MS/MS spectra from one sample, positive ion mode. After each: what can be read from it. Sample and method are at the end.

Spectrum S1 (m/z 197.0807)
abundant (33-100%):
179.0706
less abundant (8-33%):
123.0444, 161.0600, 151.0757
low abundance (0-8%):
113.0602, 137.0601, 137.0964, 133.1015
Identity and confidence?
C10H13O4+; most likely C10H12O4 as [M+H]+. No structure assigned. (p = 0.97). Retention time: 9.8 min.
Assigned peaks: 179.0706 = C10H11O3+ loss of H2O; 161.0600 = C10H9O2+ loss of 2 H2O; 151.0757 = C9H11O2+ loss of CH2O2; 137.0601 = C8H9O2+ loss of C2H4O2; 123.0444 = C7H7O2+ loss of C3H6O2; 113.0602 = C6H9O2+ loss of C4H4O2

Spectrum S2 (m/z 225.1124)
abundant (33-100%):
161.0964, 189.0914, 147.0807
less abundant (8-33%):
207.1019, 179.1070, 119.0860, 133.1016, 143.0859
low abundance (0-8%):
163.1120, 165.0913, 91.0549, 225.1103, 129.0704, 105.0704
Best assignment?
C12H17O4+; most likely C12H16O4 as [M+H]+. No structure assigned. (p = 0.75). Retention time: 9.7 min.
Assigned peaks: 207.1019 = C12H15O3+ loss of H2O; 189.0914 = C12H13O2+ loss of 2 H2O; 179.1070 = C11H15O2+ loss of CH2O2; 165.0913 = C10H13O2+ loss of C2H4O2; 163.1120 = C11H15O+ loss of CH2O3; 161.0964 = C11H13O+ loss of CH2O2 + H2O; 147.0807 = C10H11O+ loss of C2H6O3; 143.0859 = C11H11+ loss of CH6O4; 133.1016 = C10H13+ loss of C2H4O4; 129.0704 = C10H9+ loss of C2H8O4; 119.0860 = C9H11+; 105.0704 = C8H9+; 91.0549 = C7H7+

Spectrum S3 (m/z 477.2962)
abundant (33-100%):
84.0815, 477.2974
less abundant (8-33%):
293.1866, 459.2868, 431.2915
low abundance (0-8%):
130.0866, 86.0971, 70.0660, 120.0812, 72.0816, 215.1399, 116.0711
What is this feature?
Ion formula C26H41N2O6+; adduct and structure open. (p = 0.99). Retention time: 9.6 min.
Assigned peaks: 477.2974 = C26H41N2O6+ precursor; 459.2868 = C26H39N2O5+ loss of H2O; 431.2915 = C25H39N2O4+ loss of CH2O2; 293.1866 = C16H25N2O3+; 215.1399 = C10H19N2O3+; 130.0866 = C6H12NO2+; 120.0812 = C8H10N+; 116.0711 = C5H10NO2+; 86.0971 = C5H12N+; 84.0815 = C5H10N+; 72.0816 = C4H10N+; 70.0660 = C4H8N+
Structure candidates, most likely first: CCCCCC(O)C=CC1=C(CC=CCCCC(=O)O)C(C)(O)N(CCCCC(N)C(=O)O)C1=O as [M+H-H2O]+: 0.08; CCCCCC(=O)C=CC1=C(CC=CCCCC(=O)O)C(C)N(CCCCC(N)C(=O)O)C1=O as [M+H]+ (in silico): 0.04; none of these: 0.88

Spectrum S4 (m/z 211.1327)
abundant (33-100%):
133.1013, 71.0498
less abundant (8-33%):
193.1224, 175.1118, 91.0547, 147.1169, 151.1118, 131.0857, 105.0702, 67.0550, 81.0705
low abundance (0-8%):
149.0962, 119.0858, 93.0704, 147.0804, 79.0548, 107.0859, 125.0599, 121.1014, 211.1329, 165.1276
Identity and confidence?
Ion formula C12H19O3+; adduct and structure open. (p = 1.00). Retention time: 9.8 min.
Assigned peaks: 211.1329 = C12H19O3+ precursor; 193.1224 = C12H17O2+ loss of H2O; 175.1118 = C12H15O+ loss of 2 H2O; 165.1276 = C11H17O+ loss of CH2O2; 151.1118 = C10H15O+ loss of C2H4O2; 149.0962 = C10H13O+ loss of C2H6O2; 147.1169 = C11H15+ loss of CH2O2 + H2O; 147.0804 = C10H11O+ loss of C2H8O2; 133.1013 = C10H13+ loss of C2H6O3; 131.0857 = C10H11+ loss of C2H8O3; 125.0599 = C7H9O2+ loss of C5H10O; 121.1014 = C9H13+ loss of C3H6O3; 119.0858 = C9H11+ loss of C3H8O3; 107.0859 = C8H11+; 105.0702 = C8H9+; 93.0704 = C7H9+; 91.0547 = C7H7+; 81.0705 = C6H9+; 79.0548 = C6H7+; 71.0498 = C4H7O+; 67.0550 = C5H7+

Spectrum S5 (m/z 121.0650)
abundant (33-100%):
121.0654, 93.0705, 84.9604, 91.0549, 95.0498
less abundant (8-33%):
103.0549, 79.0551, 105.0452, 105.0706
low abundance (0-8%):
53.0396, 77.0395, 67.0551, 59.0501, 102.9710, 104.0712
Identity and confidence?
Ion formula C8H9O+; adduct and structure open. (p = 1.00). Retention time: 9.7 min.
Assigned peaks: 121.0654 = C8H9O+ precursor; 103.0549 = C8H7+ loss of H2O; 95.0498 = C6H7O+ loss of C2H2; 93.0705 = C7H9+ loss of CO; 91.0549 = C7H7+ loss of CH2O; 79.0551 = C6H7+ loss of C2H2O; 77.0395 = C6H5+ loss of C2H4O; 67.0551 = C5H7+ loss of C3H2O; 53.0396 = C4H5+ loss of C4H4O

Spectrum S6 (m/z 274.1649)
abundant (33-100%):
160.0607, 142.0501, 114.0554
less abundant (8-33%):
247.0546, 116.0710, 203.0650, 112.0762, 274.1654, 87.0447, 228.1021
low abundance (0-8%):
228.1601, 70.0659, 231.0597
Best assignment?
C13H24NO5+; most likely C13H23NO5 as [M+H]+. No structure assigned. (p = 0.95). Retention time: 9.8 min.
Assigned peaks: 274.1654 = C13H24NO5+ precursor; 228.1601 = C12H22NO3+ loss of CH2O2; 160.0607 = C6H10NO4+; 142.0501 = C6H8NO3+; 116.0710 = C5H10NO2+; 114.0554 = C5H8NO2+; 112.0762 = C6H10NO+; 87.0447 = C4H7O2+; 70.0659 = C4H8N+
Structure candidates for C13H23NO5 [M+H]+, most likely first: CCCCCC(=O)CC(NCCCC(=O)O)C(=O)O (in silico): 0.21; none of these: 0.79

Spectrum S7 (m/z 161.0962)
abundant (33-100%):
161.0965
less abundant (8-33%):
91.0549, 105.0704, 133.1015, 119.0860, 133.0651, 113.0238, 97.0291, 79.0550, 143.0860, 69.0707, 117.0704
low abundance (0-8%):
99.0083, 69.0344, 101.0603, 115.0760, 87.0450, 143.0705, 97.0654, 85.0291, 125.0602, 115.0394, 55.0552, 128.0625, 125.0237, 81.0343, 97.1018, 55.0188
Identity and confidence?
Ion formula C11H13O+; adduct and structure open. (p = 0.97). Retention time: 9.7 min.
Assigned peaks: 161.0965 = C11H13O+ precursor; 143.0860 = C11H11+ loss of H2O; 133.1015 = C10H13+ loss of CO; 133.0651 = C9H9O+ loss of C2H4; 128.0625 = C10H8+•; 119.0860 = C9H11+ loss of C2H2O; 117.0704 = C9H9+ loss of C2H4O; 105.0704 = C8H9+ loss of C3H4O; 97.0654 = C6H9O+ loss of C5H4; 91.0549 = C7H7+ loss of C4H6O; 81.0343 = C5H5O+ loss of C6H8; 79.0550 = C6H7+ loss of C5H6O; 69.0707 = C5H9+ loss of C6H4O; 69.0344 = C4H5O+ loss of C7H8; 55.0552 = C4H7+; 55.0188 = C3H3O+

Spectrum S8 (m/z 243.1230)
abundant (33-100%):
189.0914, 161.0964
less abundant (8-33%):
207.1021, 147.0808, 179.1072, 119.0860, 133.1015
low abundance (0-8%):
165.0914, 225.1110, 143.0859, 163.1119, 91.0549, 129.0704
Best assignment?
C12H19O5+; most likely C12H18O5 as [M+H]+. No structure assigned. (p = 0.87). Retention time: 9.7 min.
Assigned peaks: 207.1021 = C12H15O3+ loss of 2 H2O; 189.0914 = C12H13O2+ loss of 3 H2O; 179.1072 = C11H15O2+ loss of CH2O2 + H2O; 165.0914 = C10H13O2+ loss of C2H6O3; 163.1119 = C11H15O+ loss of CH4O4; 161.0964 = C11H13O+ loss of CH6O4; 147.0808 = C10H11O+ loss of C2H8O4; 143.0859 = C11H11+; 133.1015 = C10H13+; 129.0704 = C10H9+; 119.0860 = C9H11+; 91.0549 = C7H7+

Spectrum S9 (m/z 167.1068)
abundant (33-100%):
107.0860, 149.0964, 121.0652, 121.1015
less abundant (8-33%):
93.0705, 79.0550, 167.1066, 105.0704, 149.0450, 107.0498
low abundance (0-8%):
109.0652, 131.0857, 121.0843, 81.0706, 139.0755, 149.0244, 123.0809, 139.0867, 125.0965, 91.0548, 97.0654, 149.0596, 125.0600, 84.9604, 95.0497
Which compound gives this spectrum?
C10H15O2+; most likely C10H14O2 as [M+H]+. No structure assigned. (p = 0.78). Retention time: 9.7 min.
Assigned peaks: 167.1066 = C10H15O2+ precursor; 149.0964 = C10H13O+ loss of H2O; 139.0755 = C8H11O2+ loss of C2H4; 131.0857 = C10H11+ loss of 2 H2O; 125.0965 = C8H13O+ loss of C2H2O; 125.0600 = C7H9O2+ loss of C3H6; 123.0809 = C8H11O+ loss of C2H4O; 121.1015 = C9H13+ loss of CH2O2; 121.0652 = C8H9O+ loss of C2H6O; 109.0652 = C7H9O+ loss of C3H6O; 107.0860 = C8H11+ loss of C2H4O2; 107.0498 = C7H7O+ loss of C3H8O; 105.0704 = C8H9+ loss of C2H6O2; 97.0654 = C6H9O+ loss of C4H6O; 95.0497 = C6H7O+ loss of C4H8O; 93.0705 = C7H9+ loss of C3H6O2; 91.0548 = C7H7+ loss of C3H8O2; 81.0706 = C6H9+ loss of C4H6O2; 79.0550 = C6H7+ loss of C4H8O2

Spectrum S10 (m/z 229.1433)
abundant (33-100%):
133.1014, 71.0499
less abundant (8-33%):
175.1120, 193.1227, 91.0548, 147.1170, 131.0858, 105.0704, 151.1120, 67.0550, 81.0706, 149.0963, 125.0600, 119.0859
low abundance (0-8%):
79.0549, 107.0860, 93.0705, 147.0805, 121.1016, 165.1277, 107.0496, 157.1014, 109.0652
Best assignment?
C12H21O4+; most likely C12H20O4 as [M+H]+. No structure assigned. (p = 0.98). Retention time: 9.8 min.
Assigned peaks: 193.1227 = C12H17O2+ loss of 2 H2O; 175.1120 = C12H15O+ loss of 3 H2O; 165.1277 = C11H17O+ loss of CH2O2 + H2O; 157.1014 = C12H13+ loss of H8O4; 151.1120 = C10H15O+ loss of C2H6O3; 149.0963 = C10H13O+ loss of C2H8O3; 147.1170 = C11H15+ loss of CH6O4; 147.0805 = C10H11O+ loss of C2H10O3; 133.1014 = C10H13+ loss of C2H8O4; 131.0858 = C10H11+ loss of C2H10O4; 125.0600 = C7H9O2+; 121.1016 = C9H13+; 119.0859 = C9H11+; 109.0652 = C7H9O+; 107.0860 = C8H11+; 107.0496 = C7H7O+; 105.0704 = C8H9+; 93.0705 = C7H9+; 91.0548 = C7H7+; 81.0706 = C6H9+; 79.0549 = C6H7+; 71.0499 = C4H7O+; 67.0550 = C5H7+

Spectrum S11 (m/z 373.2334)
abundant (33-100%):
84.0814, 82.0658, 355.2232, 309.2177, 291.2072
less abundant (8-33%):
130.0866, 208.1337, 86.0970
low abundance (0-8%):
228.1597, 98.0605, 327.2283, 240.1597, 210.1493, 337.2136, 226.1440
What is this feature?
C18H33N2O6+; most likely C18H32N2O6 as [M+H]+. No structure assigned. (p = 0.94). Retention time: 9.6 min.
Assigned peaks: 355.2232 = C18H31N2O5+ loss of H2O; 337.2136 = C18H29N2O4+ loss of 2 H2O; 327.2283 = C17H31N2O4+ loss of CH2O2; 309.2177 = C17H29N2O3+ loss of CH2O2 + H2O; 291.2072 = C17H27N2O2+ loss of CH6O4; 240.1597 = C13H22NO3+; 228.1597 = C12H22NO3+; 226.1440 = C12H20NO3+; 210.1493 = C12H20NO2+; 208.1337 = C12H18NO2+; 130.0866 = C6H12NO2+; 98.0605 = C5H8NO+; 86.0970 = C5H12N+; 84.0814 = C5H10N+; 82.0658 = C5H8N+

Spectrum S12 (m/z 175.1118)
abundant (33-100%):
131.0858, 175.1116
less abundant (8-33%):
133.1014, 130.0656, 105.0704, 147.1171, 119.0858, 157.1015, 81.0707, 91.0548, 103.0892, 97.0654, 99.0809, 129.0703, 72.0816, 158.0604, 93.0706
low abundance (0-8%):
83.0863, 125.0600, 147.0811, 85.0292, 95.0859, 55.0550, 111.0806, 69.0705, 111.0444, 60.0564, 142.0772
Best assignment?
Ion formula C12H15O+; adduct and structure open. (p = 1.00). Retention time: 9.7 min.
Assigned peaks: 175.1116 = C12H15O+ precursor; 157.1015 = C12H13+ loss of H2O; 147.1171 = C11H15+ loss of CO; 147.0811 = C10H11O+ loss of C2H4; 133.1014 = C10H13+ loss of C2H2O; 131.0858 = C10H11+ loss of C2H4O; 129.0703 = C10H9+ loss of C2H6O; 119.0858 = C9H11+ loss of C3H4O; 111.0806 = C7H11O+ loss of C5H4; 105.0704 = C8H9+ loss of C4H6O; 99.0809 = C6H11O+ loss of C6H4; 97.0654 = C6H9O+ loss of C6H6; 95.0859 = C7H11+ loss of C5H4O; 93.0706 = C7H9+ loss of C5H6O; 91.0548 = C7H7+ loss of C5H8O; 83.0863 = C6H11+ loss of C6H4O; 81.0707 = C6H9+ loss of C6H6O; 69.0705 = C5H9+; 55.0550 = C4H7+

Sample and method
Source: Mus musculus
Acquired on: Q-Exactive
Study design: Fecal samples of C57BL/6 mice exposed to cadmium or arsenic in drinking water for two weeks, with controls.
Time: 2 weeks exposure
Strain: C57BL/6
Method: nanoLC Q-Exactive positive DDA
Material: feces
Medium: drinking water
Project: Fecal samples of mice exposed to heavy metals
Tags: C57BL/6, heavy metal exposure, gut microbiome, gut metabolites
